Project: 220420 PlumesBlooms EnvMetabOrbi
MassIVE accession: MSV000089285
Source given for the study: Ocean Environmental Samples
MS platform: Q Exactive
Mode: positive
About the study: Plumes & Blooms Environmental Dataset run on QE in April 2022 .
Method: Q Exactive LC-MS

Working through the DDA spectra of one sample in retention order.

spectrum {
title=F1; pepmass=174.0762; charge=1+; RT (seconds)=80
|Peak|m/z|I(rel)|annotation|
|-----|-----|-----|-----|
|1|86.0602|102|C4H8NO+ (C3H4O3 lost)|
|2|88.0758|71|C4H10NO+ (C3H2O3 lost)|
|3|96.0444|144|C5H6NO+ (C2H6O3 lost)|
|4|100.0394|361|C4H6NO2+ (C3H6O2 lost)|
|5|114.0551|190|C5H8NO2+ (C2H4O2 lost)|
|6|128.0707|577|C6H10NO2+ (CH2O2 lost)|
|7|132.0656|1000|C5H10NO3+ (C2H2O lost)|
|8|142.0500|340|C6H8NO3+ (CH4O lost)|
|9|156.0656|187|C7H10NO3+ (H2O lost)|
|10|174.0762|126|C7H12NO4+ precursor|
}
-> C7H12NO4+; most likely C7H11NO4 as [M+H]+. No structure assigned. Class: Carboxylic acids and derivatives. (p = 0.99)

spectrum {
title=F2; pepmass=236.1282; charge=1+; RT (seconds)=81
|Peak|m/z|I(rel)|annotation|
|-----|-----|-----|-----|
|1|141.0546|53|C7H9O3+ (C6H9N lost)|
|2|176.1068|26|C11H14NO+ (C2H4O2 lost)|
|3|190.0854|25|C11H12NO2+ (C2H6O lost)|
|4|190.1221|27|C12H16NO+ (CH2O2 lost)|
|5|192.1010|19||
|6|201.0749|20||
|7|218.0815|45||
|8|218.1176|72|C13H16NO2+ (H2O lost)|
|9|218.1538|32||
|10|236.1281|1000|C13H18NO3+ precursor|
}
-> Composition C13H18NO3+; not identified further. (p = 1.00)

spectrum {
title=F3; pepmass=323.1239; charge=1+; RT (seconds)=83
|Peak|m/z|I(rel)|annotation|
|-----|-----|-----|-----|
|1|158.0816|58|C7H12NO3+ (C8H7NO3 lost)|
|2|259.1108|55||
|3|261.1243|84|C14H17N2O3+ (CH2O3 lost)|
|4|277.1192|79|C14H17N2O4+ (CH2O2 lost)|
|5|287.1026|93|C15H15N2O4+ (2 H2O lost)|
|6|291.0981|99|C14H15N2O5+ (CH4O lost)|
|7|305.1135|320|C15H17N2O5+ (H2O lost)|
|8|305.1500|107||
|9|306.0956|72||
|10|323.1247|1000|C15H19N2O6+ precursor|
}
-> Composition C15H19N2O6+; not identified further. (p = 0.99)

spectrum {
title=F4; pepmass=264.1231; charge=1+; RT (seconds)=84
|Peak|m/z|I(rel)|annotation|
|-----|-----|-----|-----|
|1|127.0391|25|C6H7O3+ (C8H11NO lost)|
|2|140.0707|27|C7H10NO2+ (C7H8O2 lost)|
|3|142.0866|25|C7H12NO2+ (C7H6O2 lost)|
|4|144.0656|290|C6H10NO3+ (C8H8O lost)|
|5|190.0709|40||
|6|202.1223|22|C13H16NO+ (CH2O3 lost)|
|7|218.1176|35|C13H16NO2+ (CH2O2 lost)|
|8|232.0967|30|C13H14NO3+ (CH4O lost)|
|9|246.1118|78|C14H16NO3+ (H2O lost)|
|10|264.1235|1000|C14H18NO4+ precursor|
}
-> Composition C14H18NO4+; not identified further. (p = 1.00)

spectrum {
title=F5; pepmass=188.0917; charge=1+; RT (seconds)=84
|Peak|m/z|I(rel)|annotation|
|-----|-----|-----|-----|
|1|84.0445|161|C4H6NO+ (C4H8O3 lost)|
|2|86.0602|158|C4H8NO+ (C4H6O3 lost)|
|3|96.0444|126|C5H6NO+ (C3H8O3 lost)|
|4|111.0440|141|C6H7O2+ (C2H7NO2 lost)|
|5|114.0550|368|C5H8NO2+ (C3H6O2 lost)|
|6|126.0550|189|C6H8NO2+ (C2H6O2 lost)|
|7|128.0706|1000|C6H10NO2+ (C2H4O2 lost)|
|8|146.0812|693|C6H12NO3+ (C2H2O lost)|
|9|156.0655|406|C7H10NO3+ (CH4O lost)|
|10|188.0916|137|C8H14NO4+ precursor|
}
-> Composition C8H14NO4+; not identified further. Class: Organooxygen compounds. (p = 1.00)

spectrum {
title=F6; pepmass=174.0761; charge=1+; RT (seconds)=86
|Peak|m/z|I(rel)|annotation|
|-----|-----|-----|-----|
|1|86.0602|89|C4H8NO+ (C3H4O3 lost)|
|2|88.0758|66|C4H10NO+ (C3H2O3 lost)|
|3|96.0444|168|C5H6NO+ (C2H6O3 lost)|
|4|100.0394|347|C4H6NO2+ (C3H6O2 lost)|
|5|114.0551|204|C5H8NO2+ (C2H4O2 lost)|
|6|128.0707|597|C6H10NO2+ (CH2O2 lost)|
|7|132.0656|1000|C5H10NO3+ (C2H2O lost)|
|8|142.0500|348|C6H8NO3+ (CH4O lost)|
|9|156.0656|177|C7H10NO3+ (H2O lost)|
|10|174.0763|120|C7H12NO4+ precursor|
}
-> C7H12NO4+; most likely C7H11NO4 as [M+H]+. No structure assigned. Class: Carboxylic acids and derivatives. (p = 0.99)

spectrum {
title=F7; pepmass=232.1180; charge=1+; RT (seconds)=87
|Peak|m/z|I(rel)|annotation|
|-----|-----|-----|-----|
|1|85.0286|350|C4H5O2+ (C6H13NO3 lost)|
|2|98.0601|644|C5H8NO+ (C5H10O4 lost)|
|3|126.0550|212|C6H8NO2+ (C4H10O3 lost)|
|4|138.0551|1000|C7H8NO2+ (C3H10O3 lost)|
|5|140.0707|986|C7H10NO2+ (C3H8O3 lost)|
|6|151.0755|293|C9H11O2+ (CH7NO3 lost)|
|7|154.0862|233|C8H12NO2+ (C2H6O3 lost)|
|8|172.0975|201|C8H14NO3+ (C2H4O2 lost)|
|9|197.0815|306|C10H13O4+ (H2O + NH3 lost)|
|10|214.1065|189|C10H16NO4+ (H2O lost)|
}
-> Composition C10H18NO5+; not identified further. (p = 1.00)

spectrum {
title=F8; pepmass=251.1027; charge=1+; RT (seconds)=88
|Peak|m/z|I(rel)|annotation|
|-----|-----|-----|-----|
|1|146.0602|203|C9H8NO+ (C3H7NO3 lost)|
|2|156.0657|63|C7H10NO3+ (C5H5NO lost)|
|3|161.1076|55|C10H13N2+ (C2H2O4 lost)|
|4|174.0762|105|C7H12NO4+ (C5H3N lost)|
|5|188.0918|67||
|6|189.1023|64|C11H13N2O+ (CH2O3 lost)|
|7|207.1127|47|C11H15N2O2+ (CO2 lost)|
|8|233.0924|231|C12H13N2O3+ (H2O lost)|
|9|233.1286|96||
|10|251.1032|1000|C12H15N2O4+ precursor|
}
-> Composition C12H15N2O4+; not identified further. (p = 0.99)

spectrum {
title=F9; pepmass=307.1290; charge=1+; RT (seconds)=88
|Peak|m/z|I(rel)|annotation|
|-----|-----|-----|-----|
|1|226.1072|30|C11H16NO4+ (C4H3NO lost)|
|2|243.1127|25|C14H15N2O2+ (CH2O2 + H2O lost)|
|3|245.1297|41||
|4|261.1236|57|C14H17N2O3+ (CH2O2 lost)|
|5|263.1380|31||
|6|289.0831|37||
|7|289.1184|223|C15H17N2O4+ (H2O lost)|
|8|289.1548|37||
|9|290.1046|27||
|10|307.1301|1000|C15H19N2O5+ precursor|
}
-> Composition C15H19N2O5+; not identified further. (p = 1.00)

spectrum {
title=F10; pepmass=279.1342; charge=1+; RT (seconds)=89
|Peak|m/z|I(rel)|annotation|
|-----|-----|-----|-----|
|1|140.0707|54|C7H10NO2+ (C7H9NO2 lost)|
|2|147.0913|30|C9H11N2+ (C5H8O4 lost)|
|3|149.0235|217|C8H5O3+ (C6H14N2O lost)|
|4|163.0866|29|C9H11N2O+ (C5H8O3 lost)|
|5|202.1073|51|C9H16NO4+ (C5H3N lost)|
|6|233.1286|42|C13H17N2O2+ (CH2O2 lost)|
|7|261.0873|75||
|8|261.1236|136|C14H17N2O3+ (H2O lost)|
|9|262.1065|31||
|10|279.1354|1000|C14H19N2O4+ precursor|
}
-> Composition C14H19N2O4+; not identified further. (p = 0.94)

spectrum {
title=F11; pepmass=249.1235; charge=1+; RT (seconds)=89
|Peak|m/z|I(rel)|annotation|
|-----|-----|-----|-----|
|1|127.0755|109|C7H11O2+ (C6H6N2O lost)|
|2|172.0978|39|C8H14NO3+ (C5H3N lost)|
|3|187.1232|89|C12H15N2+ (CH2O3 lost)|
|4|203.1190|37|C12H15N2O+ (CH2O2 lost)|
|5|205.1336|28|C12H17N2O+ (CO2 lost)|
|6|221.1301|23||
|7|231.0786|24||
|8|231.1132|187|C13H15N2O2+ (H2O lost)|
|9|231.1487|44||
|10|249.1244|1000|C13H17N2O3+ precursor|
}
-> Composition C13H17N2O3+; not identified further. (p = 1.00)

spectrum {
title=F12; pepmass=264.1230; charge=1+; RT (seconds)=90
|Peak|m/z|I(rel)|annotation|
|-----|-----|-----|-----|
|1|98.0601|25|C5H8NO+ (C9H10O3 lost)|
|2|127.0389|28|C6H7O3+ (C8H11NO lost)|
|3|140.0708|44|C7H10NO2+ (C7H8O2 lost)|
|4|142.0864|35|C7H12NO2+ (C7H6O2 lost)|
|5|170.0811|22|C8H12NO3+ (C6H6O lost)|
|6|202.1233|22|C13H16NO+ (CH2O3 lost)|
|7|218.1176|43|C13H16NO2+ (CH2O2 lost)|
|8|220.1325|32|C13H18NO2+ (CO2 lost)|
|9|246.1122|102|C14H16NO3+ (H2O lost)|
|10|264.1236|1000|C14H18NO4+ precursor|
}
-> Composition C14H18NO4+; not identified further. (p = 0.99)
